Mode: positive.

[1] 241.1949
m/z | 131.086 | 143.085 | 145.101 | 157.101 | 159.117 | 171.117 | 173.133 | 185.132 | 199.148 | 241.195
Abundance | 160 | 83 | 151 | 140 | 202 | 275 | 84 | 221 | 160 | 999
ann | C10H11+ | C11H11+ loss of C7H14 | C11H13+ loss of C7H12 | C12H13+ loss of C6H12 | C12H15+ loss of C6H10 | C13H15+ loss of C5H10 | C13H17+ loss of C5H8 | C14H17+ loss of C4H8 | C15H19+ loss of C3H6 | C18H25+ precursor
Result: The ion is C18H25+. Retention 576 s.

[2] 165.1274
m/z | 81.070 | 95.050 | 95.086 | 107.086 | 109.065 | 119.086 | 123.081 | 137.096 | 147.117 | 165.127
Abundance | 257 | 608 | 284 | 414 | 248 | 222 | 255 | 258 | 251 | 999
ann | C6H9+ loss of C5H8O | C6H7O+ loss of C5H10 | C7H11+ loss of C4H6O | C8H11+ loss of C3H6O | C7H9O+ loss of C4H8 | C9H11+ loss of C2H6O | C8H11O+ loss of C3H6 | C9H13O+ loss of C2H4 | C11H15+ loss of H2O | C11H17O+ precursor
Result: The ion is C11H17O+. Retention 518 s.

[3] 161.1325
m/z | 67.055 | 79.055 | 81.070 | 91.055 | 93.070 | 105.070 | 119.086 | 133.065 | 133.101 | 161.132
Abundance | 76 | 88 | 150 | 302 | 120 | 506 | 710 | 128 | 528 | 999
ann | C5H7+ loss of C7H10 | C6H7+ loss of C6H10 | C6H9+ loss of C6H8 | C7H7+ loss of C5H10 | C7H9+ loss of C5H8 | C8H9+ loss of C4H8 | C9H11+ loss of C3H6 | - | C10H13+ loss of C2H4 | C12H17+ precursor
Result: The ion is C12H17+. Retention 546 s.

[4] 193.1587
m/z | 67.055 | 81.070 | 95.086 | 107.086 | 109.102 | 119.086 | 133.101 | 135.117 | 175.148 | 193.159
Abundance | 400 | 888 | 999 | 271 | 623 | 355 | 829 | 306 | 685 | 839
ann | C5H7+ | C6H9+ | C7H11+ loss of C6H10O | C8H11+ loss of C5H10O | C8H13+ loss of C5H8O | C9H11+ loss of C4H10O | C10H13+ loss of C3H8O | C10H15+ loss of C3H6O | C13H19+ loss of H2O | C13H21O+ precursor
Result: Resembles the [M+H-2H2O]+ spectrum of 12-Hydroxy lauric acid (O=C(O)CCCCCCCCCCCO, m/z 181.1587); the precursor differs by +C. 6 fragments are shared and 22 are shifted. That gives C13H21O+. Retention 579 s.

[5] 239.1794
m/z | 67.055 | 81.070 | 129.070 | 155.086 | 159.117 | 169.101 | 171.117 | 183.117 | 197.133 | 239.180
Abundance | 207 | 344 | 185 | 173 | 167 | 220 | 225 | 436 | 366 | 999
ann | C5H7+ | C6H9+ | C10H9+ | C12H11+ loss of C6H12 | C12H15+ loss of C6H8 | C13H13+ loss of C5H10 | C13H15+ loss of C5H8 | C14H15+ loss of C4H8 | C15H17+ loss of C3H6 | C18H23+ precursor
Result: The ion is C18H23+. Retention 541 s.

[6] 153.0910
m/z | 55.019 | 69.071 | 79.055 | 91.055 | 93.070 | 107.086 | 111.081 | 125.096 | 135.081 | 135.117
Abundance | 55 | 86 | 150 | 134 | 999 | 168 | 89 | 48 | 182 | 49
ann | C3H3O+ loss of C6H10O | C5H9+ loss of C4H4O2 | C6H7+ loss of C3H6O2 | C7H7+ loss of C2H6O2 | C7H9+ loss of C2H4O2 | C8H11+ loss of CH2O2 | C7H11O+ loss of C2H2O | C8H13O+ loss of CO | C9H11O+ loss of H2O | -
Result: The ion is C9H13O2+. Retention 573 s.

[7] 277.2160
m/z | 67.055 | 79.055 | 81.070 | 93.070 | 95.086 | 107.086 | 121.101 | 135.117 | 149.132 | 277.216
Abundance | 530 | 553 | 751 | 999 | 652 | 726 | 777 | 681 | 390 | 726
ann | C5H7+ | C6H7+ | C6H9+ | C7H9+ | C7H11+ | C8H11+ | C9H13+ | C10H15+ | C11H17+ | C18H29O2+ precursor
Result: The ion is C18H29O2+. Retention 531 s.

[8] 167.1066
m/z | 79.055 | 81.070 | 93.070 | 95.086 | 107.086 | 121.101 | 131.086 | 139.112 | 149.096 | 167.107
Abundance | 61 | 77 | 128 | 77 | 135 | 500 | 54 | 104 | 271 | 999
ann | C6H7+ loss of C4H8O2 | C6H9+ loss of C4H6O2 | C7H9+ loss of C3H6O2 | C7H11+ loss of C3H4O2 | C8H11+ loss of C2H4O2 | C9H13+ loss of CH2O2 | C10H11+ loss of 2 H2O | C9H15O+ loss of CO | C10H13O+ loss of H2O | C10H15O2+ precursor
Result: Likely formula C10H14O2 ([M+H]+, ion C10H15O2+). Retention 533 s.

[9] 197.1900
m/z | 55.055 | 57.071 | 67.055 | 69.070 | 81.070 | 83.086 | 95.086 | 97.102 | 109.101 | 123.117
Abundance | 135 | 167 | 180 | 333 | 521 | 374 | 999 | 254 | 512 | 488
ann | C4H7+ | C4H9+ | C5H7+ | C5H9+ | C6H9+ | C6H11+ | C7H11+ | C7H13+ | C8H13+ loss of C5H12O | C9H15+ loss of C4H10O
Result: The ion is C13H25O+. Retention 587 s.

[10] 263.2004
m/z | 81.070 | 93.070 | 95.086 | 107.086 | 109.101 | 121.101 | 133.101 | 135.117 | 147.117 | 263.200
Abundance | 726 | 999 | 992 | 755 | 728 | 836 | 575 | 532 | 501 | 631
ann | C6H9+ | C7H9+ | C7H11+ | C8H11+ | C8H13+ | C9H13+ | C10H13+ | C10H15+ | C11H15+ | C17H27O2+ precursor
Result: Level 3: related to FA 18:4, with -CH2 (-14.0157 Da). 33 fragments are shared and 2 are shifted. Ion C17H27O2+, neutral C17H26O2. Likely change: one CH2 fewer (demethylated form or lower homolog). The scaffold is a hypothesis. Retention 528 s.

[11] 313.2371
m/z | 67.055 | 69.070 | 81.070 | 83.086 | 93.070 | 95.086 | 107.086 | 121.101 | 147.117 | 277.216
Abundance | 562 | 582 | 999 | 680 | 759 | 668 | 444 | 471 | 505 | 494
ann | C5H7+ | C5H9+ | C6H9+ | C6H11+ | C7H9+ | C7H11+ | C8H11+ | C9H13+ | C11H15+ | C18H29O2+ loss of 2 H2O
Result: The ion is C18H33O4+. Retention 523 s.

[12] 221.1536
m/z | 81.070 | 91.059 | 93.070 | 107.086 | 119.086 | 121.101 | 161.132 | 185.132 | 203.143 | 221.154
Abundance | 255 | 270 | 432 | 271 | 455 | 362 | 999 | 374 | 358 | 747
ann | C6H9+ | - | C7H9+ | C8H11+ | C9H11+ | C9H13+ | C12H17+ loss of C2H4O2 | C14H17+ loss of 2 H2O | C14H19O+ loss of H2O | C14H21O2+ precursor
Result: The ion is C14H21O2+. Retention 572 s.

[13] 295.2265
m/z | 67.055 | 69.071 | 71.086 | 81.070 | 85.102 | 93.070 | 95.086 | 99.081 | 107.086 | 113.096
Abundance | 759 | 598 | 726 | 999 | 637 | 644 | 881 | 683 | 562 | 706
ann | C5H7+ | C5H9+ | C5H11+ | C6H9+ | C6H13+ | C7H9+ | C7H11+ | C6H11O+ | C8H11+ | C7H13O+
Result: The ion is C18H31O3+. Retention 510 s.

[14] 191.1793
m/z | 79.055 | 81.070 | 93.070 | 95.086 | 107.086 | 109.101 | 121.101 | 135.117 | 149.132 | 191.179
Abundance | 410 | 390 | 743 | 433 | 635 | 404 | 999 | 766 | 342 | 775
ann | C6H7+ | C6H9+ | C7H9+ loss of C7H14 | C7H11+ loss of C7H12 | C8H11+ loss of C6H12 | C8H13+ loss of C6H10 | C9H13+ loss of C5H10 | C10H15+ loss of C4H8 | C11H17+ loss of C3H6 | C14H23+ precursor
Result: The ion is C14H23+. Retention 510 s.

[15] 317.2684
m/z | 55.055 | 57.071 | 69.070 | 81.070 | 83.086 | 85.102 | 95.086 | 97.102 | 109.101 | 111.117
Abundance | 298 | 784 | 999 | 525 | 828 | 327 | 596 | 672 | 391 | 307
ann | C4H7+ | C4H9+ | C5H9+ | C6H9+ | C6H11+ | C6H13+ | C7H11+ | C7H13+ | C8H13+ | C8H15+
Result: Likely formula C18H36O4 ([M+H]+, ion C18H37O4+). Retention 577 s.

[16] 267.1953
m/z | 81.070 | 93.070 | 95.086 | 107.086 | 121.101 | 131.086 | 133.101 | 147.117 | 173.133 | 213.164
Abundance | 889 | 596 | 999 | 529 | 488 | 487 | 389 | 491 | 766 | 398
ann | C6H9+ | C7H9+ | C7H11+ | C8H11+ | C9H13+ | C10H11+ | C10H13+ | C11H15+ | C13H17+ loss of C3H10O3 | C16H21+ loss of 3 H2O
Result: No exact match. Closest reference: FA 18:2;O3 ([M+H-H2O]+ 311.2217), shifted by -44.0262 (-C2H4O). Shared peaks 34, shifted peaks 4. Ion formula C16H27O3+. The link is tentative. Retention 549 s.

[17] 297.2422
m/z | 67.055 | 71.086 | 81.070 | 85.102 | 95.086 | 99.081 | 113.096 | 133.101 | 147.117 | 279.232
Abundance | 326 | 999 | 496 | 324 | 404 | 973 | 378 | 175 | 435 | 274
ann | C5H7+ | C5H11+ | C6H9+ | C6H13+ | C7H11+ | C6H11O+ | C7H13O+ | C10H13+ | C11H15+ | C18H31O2+ loss of H2O
Result: The ion is C18H33O3+. Retention 544 s.

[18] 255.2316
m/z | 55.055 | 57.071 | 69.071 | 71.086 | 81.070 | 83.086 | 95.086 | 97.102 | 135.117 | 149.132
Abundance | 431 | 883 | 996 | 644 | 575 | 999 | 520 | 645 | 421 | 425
ann | C4H7+ | C4H9+ | C5H9+ | C5H11+ | C6H9+ | C6H11+ | C7H11+ | C7H13+ | C10H15+ | -
Result: The ion is C16H31O2+. Retention 582 s.

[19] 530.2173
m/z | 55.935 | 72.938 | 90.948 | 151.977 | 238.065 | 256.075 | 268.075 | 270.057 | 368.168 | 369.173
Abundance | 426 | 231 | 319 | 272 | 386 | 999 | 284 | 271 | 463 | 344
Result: Unknown. Retention 548 s.

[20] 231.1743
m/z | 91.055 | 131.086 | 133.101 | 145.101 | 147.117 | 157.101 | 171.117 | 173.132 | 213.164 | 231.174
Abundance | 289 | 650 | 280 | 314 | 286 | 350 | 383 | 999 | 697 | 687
ann | C7H7+ | C10H11+ | C10H13+ loss of C6H10O | C11H13+ loss of C5H10O | C11H15+ loss of C5H8O | C12H13+ loss of C4H10O | C13H15+ loss of C3H8O | C13H17+ loss of C3H6O | C16H21+ loss of H2O | C16H23O+ precursor
Result: The ion is C16H23O+. Retention 526 s.

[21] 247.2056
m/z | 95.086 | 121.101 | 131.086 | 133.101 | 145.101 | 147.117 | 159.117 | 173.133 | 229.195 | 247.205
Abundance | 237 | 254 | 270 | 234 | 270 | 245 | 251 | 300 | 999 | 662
ann | C7H11+ | C9H13+ | C10H11+ | C10H13+ | C11H13+ | C11H15+ | C12H15+ loss of C5H12O | C13H17+ loss of C4H10O | C17H25+ loss of H2O | C17H27O+ precursor
Result: The ion is C17H27O+. Retention 561 s.

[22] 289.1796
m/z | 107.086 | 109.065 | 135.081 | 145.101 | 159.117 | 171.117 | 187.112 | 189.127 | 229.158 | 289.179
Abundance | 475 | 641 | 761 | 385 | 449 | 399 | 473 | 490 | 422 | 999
ann | C8H11+ | C7H9O+ | C9H11O+ | C11H13+ | C12H15+ | C13H15+ | C13H15O+ | C13H17O+ | - | C18H25O3+ precursor
Result: The ion is C18H25O3+. Retention 525 s.

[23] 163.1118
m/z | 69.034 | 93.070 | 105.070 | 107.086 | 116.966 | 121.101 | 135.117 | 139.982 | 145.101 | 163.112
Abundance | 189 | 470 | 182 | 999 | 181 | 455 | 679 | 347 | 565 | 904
ann | C4H5O+ loss of C7H10 | C7H9+ loss of C4H6O | C8H9+ loss of C3H6O | C8H11+ loss of C3H4O | - | C9H13+ loss of C2H2O | C10H15+ loss of CO | - | C11H13+ loss of H2O | C11H15O+ precursor
Result: The ion is C11H15O+. Retention 540 s.

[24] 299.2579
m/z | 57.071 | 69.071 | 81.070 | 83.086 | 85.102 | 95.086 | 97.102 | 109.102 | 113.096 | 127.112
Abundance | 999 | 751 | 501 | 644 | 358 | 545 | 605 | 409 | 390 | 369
ann | C4H9+ | C5H9+ | C6H9+ | C6H11+ | C6H13+ | C7H11+ | C7H13+ | C8H13+ | C7H13O+ | C8H15O+
Result: The ion is C18H35O3+. Retention 580 s.

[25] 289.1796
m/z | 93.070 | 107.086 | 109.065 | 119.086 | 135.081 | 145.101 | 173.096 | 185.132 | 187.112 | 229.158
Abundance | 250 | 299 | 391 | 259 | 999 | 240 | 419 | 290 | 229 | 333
ann | C7H9+ | C8H11+ | C7H9O+ | C9H11+ | C9H11O+ | C11H13+ | C12H13O+ | C14H17+ | C13H15O+ | C16H21O+ loss of C2H4O2
Result: The ion is C18H25O3+. Retention 577 s.

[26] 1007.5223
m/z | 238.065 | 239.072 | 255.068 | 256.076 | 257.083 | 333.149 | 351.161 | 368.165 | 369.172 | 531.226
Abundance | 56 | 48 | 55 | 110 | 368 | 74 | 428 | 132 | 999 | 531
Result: Not annotated. Retention 546 s.

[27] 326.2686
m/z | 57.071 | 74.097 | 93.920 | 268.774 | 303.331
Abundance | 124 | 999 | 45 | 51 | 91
ann | C4H9+ | C4H12N+ | - | - | -
Result: The ion is C19H36NO3+. Retention 537 s.

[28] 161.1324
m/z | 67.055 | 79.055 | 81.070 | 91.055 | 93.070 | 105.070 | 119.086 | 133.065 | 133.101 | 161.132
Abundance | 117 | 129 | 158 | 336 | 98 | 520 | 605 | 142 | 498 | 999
ann | C5H7+ loss of C7H10 | C6H7+ loss of C6H10 | C6H9+ loss of C6H8 | C7H7+ loss of C5H10 | C7H9+ loss of C5H8 | C8H9+ loss of C4H8 | C9H11+ loss of C3H6 | - | C10H13+ loss of C2H4 | C12H17+ precursor
Result: The ion is C12H17+. Retention 573 s.

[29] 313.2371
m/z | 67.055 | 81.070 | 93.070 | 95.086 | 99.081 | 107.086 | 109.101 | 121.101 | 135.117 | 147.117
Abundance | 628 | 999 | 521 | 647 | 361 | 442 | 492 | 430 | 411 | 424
ann | C5H7+ | C6H9+ | C7H9+ | C7H11+ | C6H11O+ | C8H11+ | C8H13+ | C9H13+ | C10H15+ | C11H15+
Result: The ion is C18H33O4+. Retention 574 s.

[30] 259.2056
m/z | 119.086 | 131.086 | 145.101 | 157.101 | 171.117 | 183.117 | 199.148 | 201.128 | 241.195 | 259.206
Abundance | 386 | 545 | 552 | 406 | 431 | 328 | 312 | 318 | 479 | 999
ann | C9H11+ | C10H11+ | C11H13+ | C12H13+ | C13H15+ loss of C5H12O | - | C15H19+ loss of C3H8O | C14H17O+ loss of C4H10 | - | C18H27O+ precursor
Result: The ion is C18H27O+. Retention 513 s.

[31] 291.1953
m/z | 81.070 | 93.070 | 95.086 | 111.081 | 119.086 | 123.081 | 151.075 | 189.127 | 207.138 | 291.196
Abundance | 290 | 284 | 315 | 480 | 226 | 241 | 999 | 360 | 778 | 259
ann | C6H9+ | C7H9+ | C7H11+ | C7H11O+ | C9H11+ | C8H11O+ | C9H11O2+ | C13H17O+ | C13H19O2+ loss of C5H8O | C18H27O3+ precursor
Result: The ion is C18H27O3+. Retention 555 s.

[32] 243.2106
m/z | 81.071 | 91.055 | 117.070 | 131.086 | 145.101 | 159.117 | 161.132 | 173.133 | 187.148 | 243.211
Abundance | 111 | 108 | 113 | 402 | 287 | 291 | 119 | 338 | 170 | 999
ann | C6H9+ | C7H7+ | C9H9+ | C10H11+ | C11H13+ loss of C7H14 | C12H15+ loss of C6H12 | C12H17+ loss of C6H10 | C13H17+ loss of C5H10 | C14H19+ loss of C4H8 | C18H27+ precursor
Result: The ion is C18H27+. Retention 546 s.
Possible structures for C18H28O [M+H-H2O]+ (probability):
- CCC=CCC=CCC=CC=CC(O)CC=CCC (in silico) (4%)
- CCC=CCC=CC=CC(O)CC=CCC=CCC (in silico) (3%)
- CCC=CCC=CCC=CCC=CC=CC(O)CC (in silico) (3%)
- something else (90%)

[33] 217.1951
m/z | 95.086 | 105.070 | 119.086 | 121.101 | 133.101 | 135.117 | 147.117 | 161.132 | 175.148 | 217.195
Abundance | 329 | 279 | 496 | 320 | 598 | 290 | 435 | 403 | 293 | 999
ann | C7H11+ | C8H9+ | C9H11+ loss of C7H14 | C9H13+ loss of C7H12 | C10H13+ loss of C6H12 | C10H15+ loss of C6H10 | C11H15+ loss of C5H10 | C12H17+ loss of C4H8 | C13H19+ loss of C3H6 | C16H25+ precursor
Result: The ion is C16H25+. Retention 551 s.

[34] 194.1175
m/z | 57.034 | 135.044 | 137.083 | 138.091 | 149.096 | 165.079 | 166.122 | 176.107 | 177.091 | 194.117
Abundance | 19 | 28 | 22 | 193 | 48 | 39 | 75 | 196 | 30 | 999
ann | C3H5O+ | C8H7O2+ loss of C3H9N | C8H11NO+• | C8H12NO+ loss of C3H4O | C10H13O+ loss of CH3NO | C9H11NO2+• | C10H16NO+ loss of CO | C11H14NO+ loss of H2O | C11H13O2+ loss of NH3 | C11H16NO2+ precursor
Result: Likely formula C11H15NO2 ([M+H]+, ion C11H16NO2+). Retention 530 s.

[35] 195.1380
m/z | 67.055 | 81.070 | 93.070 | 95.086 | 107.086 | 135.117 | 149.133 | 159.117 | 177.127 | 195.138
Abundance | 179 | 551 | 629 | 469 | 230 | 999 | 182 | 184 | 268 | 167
ann | C5H7+ | C6H9+ | C7H9+ | C7H11+ | C8H11+ loss of C4H8O2 | C10H15+ loss of C2H4O2 | C11H17+ loss of CH2O2 | C12H15+ loss of 2 H2O | C12H17O+ loss of H2O | C12H19O2+ precursor
Result: The ion is C12H19O2+. Retention 572 s.

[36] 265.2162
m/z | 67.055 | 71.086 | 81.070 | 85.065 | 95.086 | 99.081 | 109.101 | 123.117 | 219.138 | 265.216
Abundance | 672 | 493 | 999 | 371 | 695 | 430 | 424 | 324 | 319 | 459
ann | C5H7+ | C5H11+ | C6H9+ | C5H9O+ | C7H11+ | C6H11O+ | C8H13+ | C9H15+ | - | C17H29O2+ precursor
Result: The ion is C17H29O2+. Retention 513 s.

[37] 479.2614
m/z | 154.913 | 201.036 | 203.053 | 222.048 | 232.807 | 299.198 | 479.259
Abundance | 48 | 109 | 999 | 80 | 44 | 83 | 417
ann | - | C6H10NaO6+ | C6H12NaO6+ | - | - | C18H28NaO2+ | C24H40NaO8+ precursor
Result: Likely formula C24H40O8 ([M+Na]+, ion C24H40NaO8+). Retention 571 s.

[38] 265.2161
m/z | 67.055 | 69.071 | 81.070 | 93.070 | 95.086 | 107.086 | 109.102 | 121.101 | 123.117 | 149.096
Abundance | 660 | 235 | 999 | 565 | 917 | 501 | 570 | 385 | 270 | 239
ann | C5H7+ | C5H9+ | C6H9+ | C7H9+ | C7H11+ | C8H11+ | C8H13+ | C9H13+ | C9H15+ | C10H13O+
Result: The ion is C17H29O2+. Retention 559 s.

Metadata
Organism or sample type: Phormidium molle SAG 26.99
Mass spectrometer: Q Exactive HF
Method: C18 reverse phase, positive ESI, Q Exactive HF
Material: culture supernatant (SPE)
Extract: solid-phase extraction of supernatant
Dataset: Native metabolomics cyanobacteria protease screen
